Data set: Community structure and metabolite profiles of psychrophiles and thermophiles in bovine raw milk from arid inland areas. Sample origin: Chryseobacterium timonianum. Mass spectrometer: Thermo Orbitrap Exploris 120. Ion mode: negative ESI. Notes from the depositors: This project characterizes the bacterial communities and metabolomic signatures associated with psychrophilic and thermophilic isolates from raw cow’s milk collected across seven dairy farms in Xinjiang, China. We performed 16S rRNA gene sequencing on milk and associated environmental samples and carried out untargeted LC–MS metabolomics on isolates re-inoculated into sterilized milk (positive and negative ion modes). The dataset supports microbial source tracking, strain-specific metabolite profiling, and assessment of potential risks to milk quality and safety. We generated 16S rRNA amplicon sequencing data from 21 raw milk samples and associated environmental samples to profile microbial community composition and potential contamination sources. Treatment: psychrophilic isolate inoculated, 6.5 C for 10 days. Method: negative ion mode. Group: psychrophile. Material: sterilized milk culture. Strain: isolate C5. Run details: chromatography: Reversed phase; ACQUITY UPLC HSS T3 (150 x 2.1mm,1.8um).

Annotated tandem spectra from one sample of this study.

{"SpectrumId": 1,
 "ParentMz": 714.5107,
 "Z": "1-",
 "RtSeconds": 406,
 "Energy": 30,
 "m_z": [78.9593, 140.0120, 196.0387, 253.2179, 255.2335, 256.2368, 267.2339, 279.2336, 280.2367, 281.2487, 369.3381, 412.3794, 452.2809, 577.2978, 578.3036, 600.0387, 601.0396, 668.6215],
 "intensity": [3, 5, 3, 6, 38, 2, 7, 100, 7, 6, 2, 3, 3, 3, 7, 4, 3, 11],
 "ion": ["", "C2H7NO4P-", "", "C16H29O2-", "C16H31O2-", "", "C17H31O2-", "C18H31O2-", "", "C18H33O2-", "", "", "", "", "", "", "", ""]}
-> Lipid: PE 16:0_18:2 (C39H74NO8P, [M-H]-).

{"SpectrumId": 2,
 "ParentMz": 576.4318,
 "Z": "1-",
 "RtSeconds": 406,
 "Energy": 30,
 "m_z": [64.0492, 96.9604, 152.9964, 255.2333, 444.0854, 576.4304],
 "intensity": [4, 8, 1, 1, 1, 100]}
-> Unassigned.

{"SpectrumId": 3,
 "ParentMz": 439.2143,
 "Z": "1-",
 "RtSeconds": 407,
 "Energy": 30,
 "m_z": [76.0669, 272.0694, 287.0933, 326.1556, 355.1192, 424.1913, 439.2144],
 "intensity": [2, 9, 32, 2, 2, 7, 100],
 "ion": ["", "C15H12O5-•", "C16H15O5-", "", "C20H19O6- (loss of C6H12)", "C25H28O6-•", "C26H31O6- (precursor)"]}
-> Ion C26H31O6-, likely [M-H]- of C26H32O6; structure open. (p = 0.98)

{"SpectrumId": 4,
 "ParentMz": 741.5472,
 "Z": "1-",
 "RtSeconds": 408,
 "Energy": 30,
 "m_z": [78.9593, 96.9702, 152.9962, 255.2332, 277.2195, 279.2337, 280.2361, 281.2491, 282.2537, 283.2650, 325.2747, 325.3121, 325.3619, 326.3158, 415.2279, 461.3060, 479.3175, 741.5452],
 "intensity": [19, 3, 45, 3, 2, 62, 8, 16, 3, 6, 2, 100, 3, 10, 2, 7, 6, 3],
 "ion": ["O3P-", "", "C3H6O5P-", "", "", "C18H31O2-", "", "C18H33O2-", "", "C18H35O2-", "", "C21H41O2-", "", "", "", "C24H46O6P-", "C24H48O7P-", "C42H78O8P- (precursor)"]}
-> Head-group and chain ions give phosphatidic acid: PA 18:2_21:0, C42H79O8P, [M-H]-. Chain lengths come from the fragments; sn-positions and double-bond positions are open.

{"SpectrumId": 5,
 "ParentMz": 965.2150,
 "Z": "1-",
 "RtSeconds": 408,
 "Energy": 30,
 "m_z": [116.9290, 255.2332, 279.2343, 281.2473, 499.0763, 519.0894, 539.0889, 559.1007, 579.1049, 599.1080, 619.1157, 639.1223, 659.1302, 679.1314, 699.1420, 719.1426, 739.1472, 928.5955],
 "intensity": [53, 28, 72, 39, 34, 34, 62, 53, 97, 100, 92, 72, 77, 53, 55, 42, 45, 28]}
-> No annotation.

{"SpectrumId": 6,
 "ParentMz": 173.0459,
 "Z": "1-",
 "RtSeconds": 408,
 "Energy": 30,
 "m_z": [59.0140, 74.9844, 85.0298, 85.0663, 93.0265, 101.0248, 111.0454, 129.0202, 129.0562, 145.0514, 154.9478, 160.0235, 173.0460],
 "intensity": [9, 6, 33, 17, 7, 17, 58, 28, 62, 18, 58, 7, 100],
 "ion": ["C2H3O2-", "", "C4H5O2- (loss of C3H4O3)", "C5H9O- (loss of C2O4)", "", "C4H5O3- (loss of C3H4O2)", "C6H7O2- (loss of CH2O3)", "C5H5O4- (loss of C2H4O)", "C6H9O3- (loss of CO2)", "C6H9O4- (loss of CO)", "", "", "C7H9O5- (precursor)"]}
-> Ion C7H9O5-, likely [M-H]- of C7H10O5; structure open. (p = 0.98).
Possible structures for C7H10O5 [M-H]- (probability): 0.30 2-Oxoheptanedioic acid, O=C(O)CCCCC(=O)C(=O)O; 0.05 C=C(C(=O)O)C(O)CCC(=O)O (in silico); 0.04 2-(2-oxoethyl)pentanedioic acid, O=CCC(CCC(=O)O)C(=O)O; 0.03 O=C(O)CCC1OC(=O)CC1O (in silico); 0.58 not listed

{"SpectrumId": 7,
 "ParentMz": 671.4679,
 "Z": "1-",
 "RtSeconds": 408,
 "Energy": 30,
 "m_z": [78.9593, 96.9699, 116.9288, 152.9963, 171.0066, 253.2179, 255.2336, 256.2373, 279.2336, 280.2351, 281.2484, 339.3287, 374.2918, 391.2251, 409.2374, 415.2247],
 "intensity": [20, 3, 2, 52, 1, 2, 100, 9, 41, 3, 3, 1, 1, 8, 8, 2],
 "ion": ["O3P-", "", "", "C3H6O5P-", "", "", "C16H31O2-", "", "C18H31O2-", "", "", "", "", "C19H36O6P-", "C19H38O7P-", ""]}
-> Lipid: PA 16:0_18:2 (C37H69O8P, [M-H]-).

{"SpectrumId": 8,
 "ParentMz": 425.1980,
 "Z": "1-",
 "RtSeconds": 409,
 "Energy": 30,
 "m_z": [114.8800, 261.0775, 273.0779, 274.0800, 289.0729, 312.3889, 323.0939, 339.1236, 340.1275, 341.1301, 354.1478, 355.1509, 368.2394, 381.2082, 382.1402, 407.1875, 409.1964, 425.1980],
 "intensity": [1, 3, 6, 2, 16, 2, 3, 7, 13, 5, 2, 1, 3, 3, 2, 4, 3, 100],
 "ion": ["", "C14H13O5-", "C15H13O5-", "", "C15H13O6-", "", "C19H15O5-", "C20H19O5- (loss of C5H10O)", "", "", "C21H22O5-•", "", "", "C24H29O4- (loss of CO2)", "", "C25H27O5- (loss of H2O)", "", "C25H29O6- (precursor)"]}
-> Ion C25H29O6-, likely [M-H]- of C25H30O6; structure open. (p = 0.96)

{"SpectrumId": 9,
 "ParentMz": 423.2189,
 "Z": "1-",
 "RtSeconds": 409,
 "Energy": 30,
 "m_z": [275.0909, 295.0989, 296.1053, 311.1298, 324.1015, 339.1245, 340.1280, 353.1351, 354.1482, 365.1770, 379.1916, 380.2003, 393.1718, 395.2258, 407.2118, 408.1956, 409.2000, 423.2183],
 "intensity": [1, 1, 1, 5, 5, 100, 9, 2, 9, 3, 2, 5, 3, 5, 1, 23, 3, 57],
 "ion": ["", "", "", "C19H19O4-", "", "C20H19O5- (loss of C6H12)", "", "", "", "", "", "", "", "", "", "C25H28O5-•", "", "C26H31O5- (precursor)"]}
-> Ion C26H31O5-, likely [M-H]- of C26H32O5; structure open. (p = 0.98)

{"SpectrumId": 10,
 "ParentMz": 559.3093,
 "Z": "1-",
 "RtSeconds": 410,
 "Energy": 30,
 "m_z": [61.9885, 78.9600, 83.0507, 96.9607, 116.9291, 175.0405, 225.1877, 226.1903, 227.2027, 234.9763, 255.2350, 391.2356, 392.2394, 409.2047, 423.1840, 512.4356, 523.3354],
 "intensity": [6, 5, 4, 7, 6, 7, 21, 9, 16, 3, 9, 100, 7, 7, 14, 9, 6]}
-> No confident match or formula.

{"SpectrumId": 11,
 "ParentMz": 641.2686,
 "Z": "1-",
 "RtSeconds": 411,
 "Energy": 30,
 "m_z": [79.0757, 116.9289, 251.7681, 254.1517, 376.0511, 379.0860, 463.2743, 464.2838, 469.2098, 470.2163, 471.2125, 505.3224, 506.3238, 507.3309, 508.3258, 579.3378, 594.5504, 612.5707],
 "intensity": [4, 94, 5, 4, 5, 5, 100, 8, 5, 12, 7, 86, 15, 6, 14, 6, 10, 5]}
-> Unassigned.

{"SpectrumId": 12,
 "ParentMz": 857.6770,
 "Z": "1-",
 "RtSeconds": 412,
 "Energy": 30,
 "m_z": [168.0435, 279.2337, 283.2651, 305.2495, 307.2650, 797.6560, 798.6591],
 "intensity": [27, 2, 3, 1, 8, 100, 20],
 "ion": ["C4H11NO4P-", "", "", "", "C20H35O2-", "C46H90N2O6P- (loss of C2H4O2)", ""]}
-> [M+HCOO]- of SM 42:2;O2, C47H93N2O6P (rule-based lipid annotation). Sum composition; the individual chains are not resolved.
